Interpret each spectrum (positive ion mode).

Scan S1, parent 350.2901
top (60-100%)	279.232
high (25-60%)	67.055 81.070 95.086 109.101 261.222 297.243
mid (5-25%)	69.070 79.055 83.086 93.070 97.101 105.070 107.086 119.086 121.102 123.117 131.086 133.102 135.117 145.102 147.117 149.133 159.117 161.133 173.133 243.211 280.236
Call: Ion C18H40NO5+, likely [M+NH4]+ of C18H36O5; structure open. Likely class: Fatty Acyls. It comes off at 222 s.
Candidates for C18H36O5 [M+NH4]+, with the chance of each: Isophloionolic acid, O=C(O)CCCCCCCC(O)C(O)CCCCCCCCO: 0.19 | other: 0.81
Peaks: 67.055 C5H7+ | 69.070 C5H9+ | 79.055 C6H7+ | 81.070 C6H9+ | 83.086 C6H11+ | 93.070 C7H9+ | 95.086 C7H11+ | 97.101 C7H13+ | 105.070 C8H9+ | 107.086 C8H11+ | 109.101 C8H13+ | 119.086 C9H11+ | 121.102 C9H13+ | 123.117 C9H15+ | 131.086 C10H11+ | 133.102 C10H13+ | 135.117 C10H15+ | 145.102 C11H13+ | 147.117 C11H15+ | 149.133 C11H17+ | 159.117 C12H15+ | 161.133 C12H17+ | 173.133 C13H17+ | 261.222 C18H29O+ | 279.232 C18H31O2+ | 297.243 C18H33O3+

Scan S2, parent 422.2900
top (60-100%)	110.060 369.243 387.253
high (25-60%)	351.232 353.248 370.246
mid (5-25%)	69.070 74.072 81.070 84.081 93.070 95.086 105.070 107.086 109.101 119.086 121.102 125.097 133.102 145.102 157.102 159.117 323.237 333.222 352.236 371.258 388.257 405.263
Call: The ion is C24H40NO5+. Likely class: Steroids and steroid derivatives. It comes off at 229 s.
Peaks: 69.070 C5H9+ | 81.070 C6H9+ | 93.070 C7H9+ | 95.086 C7H11+ | 105.070 C8H9+ | 107.086 C8H11+ | 109.101 C8H13+ | 119.086 C9H11+ | 121.102 C9H13+ | 125.097 C8H13O+ | 133.102 C10H13+ | 145.102 C11H13+ | 157.102 C12H13+ | 159.117 C12H15+ | 323.237 C23H31O+ | 333.222 C24H29O+ | 351.232 C24H31O2+ | 369.243 C24H33O3+ | 387.253 C24H35O4+ | 405.263 C24H37O5+

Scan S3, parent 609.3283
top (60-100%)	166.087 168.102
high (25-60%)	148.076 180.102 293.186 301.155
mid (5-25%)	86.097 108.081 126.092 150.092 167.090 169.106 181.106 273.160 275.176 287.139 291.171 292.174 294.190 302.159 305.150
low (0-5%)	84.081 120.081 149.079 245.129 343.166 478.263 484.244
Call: Ion C33H45N4O7+, likely [M+H]+ of C33H44N4O7; structure open. Likely class: Tetrapyrroles and derivatives. It comes off at 231 s.
Peaks: 86.097 C5H12N+ | 108.081 C7H10N+ | 126.092 C7H12NO+ | 148.076 C9H10NO+ | 150.092 C9H12NO+ | 166.087 C9H12NO2+ | 168.102 C9H14NO2+ | 180.102 C10H14NO2+ | 273.160 C16H21N2O2+ | 275.176 C16H23N2O2+ | 287.139 C16H19N2O3+ | 291.171 C16H23N2O3+ | 293.186 C16H25N2O3+ | 301.155 C17H21N2O3+ | 305.150 C16H21N2O4+

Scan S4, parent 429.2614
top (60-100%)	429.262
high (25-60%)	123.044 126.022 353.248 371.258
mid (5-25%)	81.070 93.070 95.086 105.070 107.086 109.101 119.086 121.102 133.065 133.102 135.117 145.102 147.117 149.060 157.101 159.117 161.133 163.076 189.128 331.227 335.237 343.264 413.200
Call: Ion C24H38NaO5+, likely [M+Na]+ of C24H38O5; structure open. Likely class: Steroids and steroid derivatives. It comes off at 239 s.
Peaks: 81.070 C6H9+ | 93.070 C7H9+ | 95.086 C7H11+ | 105.070 C8H9+ | 107.086 C8H11+ | 109.101 C8H13+ | 119.086 C9H11+ | 121.102 C9H13+ | 123.044 C7H7O2+ | 133.065 C9H9O+ | 133.102 C10H13+ | 135.117 C10H15+ | 145.102 C11H13+ | 147.117 C11H15+ | 149.060 C9H9O2+ | 157.101 C12H13+ | 159.117 C12H15+ | 161.133 C12H17+ | 163.076 C10H11O2+ | 189.128 C13H17O+ | 331.227 C21H31O3+ | 335.237 C24H31O+ | 343.264 C23H35O2+ | 353.248 C24H33O2+ | 371.258 C24H35O3+ | 429.262 precursor

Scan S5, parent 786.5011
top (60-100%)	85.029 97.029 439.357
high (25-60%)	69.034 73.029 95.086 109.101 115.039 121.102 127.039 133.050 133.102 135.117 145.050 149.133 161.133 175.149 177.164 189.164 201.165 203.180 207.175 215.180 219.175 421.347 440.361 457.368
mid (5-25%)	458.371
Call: Ion C41H72NO13+, likely [M+NH4]+ of C41H68O13; structure open. Likely class: Prenol lipids. It comes off at 244 s.
Peaks: 69.034 C4H5O+ | 73.029 C3H5O2+ | 85.029 C4H5O2+ | 95.086 C7H11+ | 97.029 C5H5O2+ | 109.101 C8H13+ | 115.039 C5H7O3+ | 121.102 C9H13+ | 127.039 C6H7O3+ | 133.050 C5H9O4+ | 133.102 C10H13+ | 135.117 C10H15+ | 145.050 C6H9O4+ | 149.133 C11H17+ | 161.133 C12H17+ | 175.149 C13H19+ | 177.164 C13H21+ | 189.164 C14H21+ | 201.165 C15H21+ | 203.180 C15H23+ | 207.175 C14H23O+ | 215.180 C16H23+ | 219.175 C15H23O+ | 421.347 C30H45O+ | 439.357 C30H47O2+ | 457.368 C30H49O3+

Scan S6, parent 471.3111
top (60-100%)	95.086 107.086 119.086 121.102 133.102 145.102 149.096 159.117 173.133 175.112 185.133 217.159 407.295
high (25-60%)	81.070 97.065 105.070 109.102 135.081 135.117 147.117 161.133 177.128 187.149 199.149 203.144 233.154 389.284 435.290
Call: Ion C29H43O5+, likely [M+H]+ of C29H42O5; structure open. It comes off at 250 s.
Candidates for C29H42O5 [M+H]+, with the chance of each: C=C1C(O)C(O)CC2(C)C1CCC1(C)C2C2OC2C23OC(=O)C4(CCC(C)(C)CC42)CCC13C: 0.11 | other: 0.89
Peaks: 81.070 C6H9+ | 95.086 C7H11+ | 97.065 C6H9O+ | 105.070 C8H9+ | 107.086 C8H11+ | 109.102 C8H13+ | 119.086 C9H11+ | 121.102 C9H13+ | 133.102 C10H13+ | 135.081 C9H11O+ | 135.117 C10H15+ | 145.102 C11H13+ | 147.117 C11H15+ | 149.096 C10H13O+ | 159.117 C12H15+ | 161.133 C12H17+ | 173.133 C13H17+ | 175.112 C12H15O+ | 177.128 C12H17O+ | 185.133 C14H17+ | 187.149 C14H19+ | 199.149 C15H19+ | 203.144 C14H19O+ | 217.159 C15H21O+ | 233.154 C15H21O2+ | 389.284 C28H37O+ | 407.295 C28H39O2+ | 435.290 C29H39O3+

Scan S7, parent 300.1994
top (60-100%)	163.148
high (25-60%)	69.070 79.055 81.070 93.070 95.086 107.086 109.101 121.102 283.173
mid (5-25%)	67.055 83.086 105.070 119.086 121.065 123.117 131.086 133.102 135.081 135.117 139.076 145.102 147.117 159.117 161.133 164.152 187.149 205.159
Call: The ion is C16H30NO2S+. It comes off at 252 s.
Peaks: 67.055 C5H7+ | 69.070 C5H9+ | 79.055 C6H7+ | 81.070 C6H9+ | 83.086 C6H11+ | 93.070 C7H9+ | 95.086 C7H11+ | 105.070 C8H9+ | 107.086 C8H11+ | 109.101 C8H13+ | 119.086 C9H11+ | 121.065 C8H9O+ | 121.102 C9H13+ | 123.117 C9H15+ | 131.086 C10H11+ | 133.102 C10H13+ | 135.081 C9H11O+ | 135.117 C10H15+ | 139.076 C8H11O2+ | 145.102 C11H13+ | 147.117 C11H15+ | 159.117 C12H15+ | 161.133 C12H17+ | 163.148 C12H19+ | 187.149 C14H19+ | 205.159 C14H21O+ | 283.173 C16H27O2S+

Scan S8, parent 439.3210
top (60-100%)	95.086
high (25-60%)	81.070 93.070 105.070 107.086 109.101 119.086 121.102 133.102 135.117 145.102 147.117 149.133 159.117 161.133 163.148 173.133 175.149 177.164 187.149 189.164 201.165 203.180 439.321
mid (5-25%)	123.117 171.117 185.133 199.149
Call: The ion is C29H43O3+. It comes off at 257 s.
Peaks: 81.070 C6H9+ | 93.070 C7H9+ | 95.086 C7H11+ | 105.070 C8H9+ | 107.086 C8H11+ | 109.101 C8H13+ | 119.086 C9H11+ | 121.102 C9H13+ | 123.117 C9H15+ | 133.102 C10H13+ | 135.117 C10H15+ | 145.102 C11H13+ | 147.117 C11H15+ | 149.133 C11H17+ | 159.117 C12H15+ | 161.133 C12H17+ | 163.148 C12H19+ | 171.117 C13H15+ | 173.133 C13H17+ | 175.149 C13H19+ | 177.164 C13H21+ | 185.133 C14H17+ | 187.149 C14H19+ | 189.164 C14H21+ | 199.149 C15H19+ | 201.165 C15H21+ | 203.180 C15H23+ | 439.321 precursor

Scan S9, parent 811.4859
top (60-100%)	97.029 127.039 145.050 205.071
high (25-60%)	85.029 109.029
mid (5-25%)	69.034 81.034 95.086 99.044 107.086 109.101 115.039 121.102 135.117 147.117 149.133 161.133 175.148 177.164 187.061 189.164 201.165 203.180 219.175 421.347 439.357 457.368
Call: Ion C43H71O14+, likely [M+H]+ of C43H70O14; structure open. Likely class: Prenol lipids. It comes off at 259 s.
Peaks: 69.034 C4H5O+ | 81.034 C5H5O+ | 85.029 C4H5O2+ | 95.086 C7H11+ | 97.029 C5H5O2+ | 99.044 C5H7O2+ | 107.086 C8H11+ | 109.029 C6H5O2+ | 109.101 C8H13+ | 115.039 C5H7O3+ | 121.102 C9H13+ | 127.039 C6H7O3+ | 135.117 C10H15+ | 145.050 C6H9O4+ | 147.117 C11H15+ | 149.133 C11H17+ | 161.133 C12H17+ | 175.148 C13H19+ | 177.164 C13H21+ | 187.061 C8H11O5+ | 189.164 C14H21+ | 201.165 C15H21+ | 203.180 C15H23+ | 205.071 C8H13O6+ | 219.175 C15H23O+ | 421.347 C30H45O+ | 439.357 C30H47O2+ | 457.368 C30H49O3+

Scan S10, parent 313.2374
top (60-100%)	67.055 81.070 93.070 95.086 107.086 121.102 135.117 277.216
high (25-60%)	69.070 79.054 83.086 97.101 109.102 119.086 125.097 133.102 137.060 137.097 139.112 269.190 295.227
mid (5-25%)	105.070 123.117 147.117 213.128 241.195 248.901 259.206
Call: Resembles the [M+H-H2O]+ spectrum of FA 18:2;O3 (m/z 311.2217); the precursor differs by +H2. Ion formula C18H33O4+. Suggests two more hydrogens (a reduced form). The scaffold is a hypothesis. It comes off at 262 s.
Peaks: 67.055 C5H7+ | 69.070 C5H9+ | 79.054 C6H7+ | 81.070 C6H9+ | 83.086 C6H11+ | 93.070 C7H9+ | 95.086 C7H11+ | 97.101 C7H13+ | 105.070 C8H9+ | 107.086 C8H11+ | 109.102 C8H13+ | 119.086 C9H11+ | 121.102 C9H13+ | 123.117 C9H15+ | 125.097 C8H13O+ | 133.102 C10H13+ | 135.117 C10H15+ | 137.097 C9H13O+ | 139.112 C9H15O+ | 147.117 C11H15+ | 241.195 C18H25+ | 259.206 C18H27O+ | 277.216 C18H29O2+ | 295.227 C18H31O3+

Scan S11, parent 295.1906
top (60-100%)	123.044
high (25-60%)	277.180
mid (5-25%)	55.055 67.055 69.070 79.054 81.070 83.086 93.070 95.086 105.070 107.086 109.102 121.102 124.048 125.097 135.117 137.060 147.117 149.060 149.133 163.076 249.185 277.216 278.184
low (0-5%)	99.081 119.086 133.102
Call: Ion C17H27O4+, likely [M+H]+ of C17H26O4; structure open. It comes off at 265 s.
Candidates for C17H26O4 [M+H]+, with the chance of each: O=C(O)CCCCCCCCCCc1cc(O)cc(O)c1 (in silico): 0.17 | 11-(3,4-dihydroxyphenyl)undecanoic acid, O=C(O)CCCCCCCCCCc1ccc(O)c(O)c1: 0.08 | other: 0.75
Peaks: 55.055 C4H7+ | 67.055 C5H7+ | 69.070 C5H9+ | 79.054 C6H7+ | 81.070 C6H9+ | 83.086 C6H11+ | 93.070 C7H9+ | 95.086 C7H11+ | 99.081 C6H11O+ | 105.070 C8H9+ | 107.086 C8H11+ | 109.102 C8H13+ | 119.086 C9H11+ | 121.102 C9H13+ | 123.044 C7H7O2+ | 125.097 C8H13O+ | 133.102 C10H13+ | 135.117 C10H15+ | 137.060 C8H9O2+ | 147.117 C11H15+ | 149.060 C9H9O2+ | 149.133 C11H17+ | 163.076 C10H11O2+ | 249.185 C16H25O2+ | 277.180 C17H25O3+

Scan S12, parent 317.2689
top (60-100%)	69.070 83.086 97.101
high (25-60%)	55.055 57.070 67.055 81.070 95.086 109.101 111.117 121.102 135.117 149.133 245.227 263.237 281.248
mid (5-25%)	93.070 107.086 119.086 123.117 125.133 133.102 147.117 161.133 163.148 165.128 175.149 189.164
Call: Ion C18H37O4+, likely [M+H]+ of C18H36O4; structure open. It comes off at 267 s.
Peaks: 55.055 C4H7+ | 57.070 C4H9+ | 67.055 C5H7+ | 69.070 C5H9+ | 81.070 C6H9+ | 83.086 C6H11+ | 93.070 C7H9+ | 95.086 C7H11+ | 97.101 C7H13+ | 107.086 C8H11+ | 109.101 C8H13+ | 111.117 C8H15+ | 119.086 C9H11+ | 121.102 C9H13+ | 123.117 C9H15+ | 125.133 C9H17+ | 133.102 C10H13+ | 135.117 C10H15+ | 147.117 C11H15+ | 149.133 C11H17+ | 161.133 C12H17+ | 163.148 C12H19+ | 165.128 C11H17O+ | 245.227 C18H29+ | 263.237 C18H31O+ | 281.248 C18H33O2+

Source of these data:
Organism or sample type: Mus musculus
Acquired on: Q-Exactive
Genotype: Apoe knockout
Material: feces
Study: ApoEKO IHC mousegut
Repository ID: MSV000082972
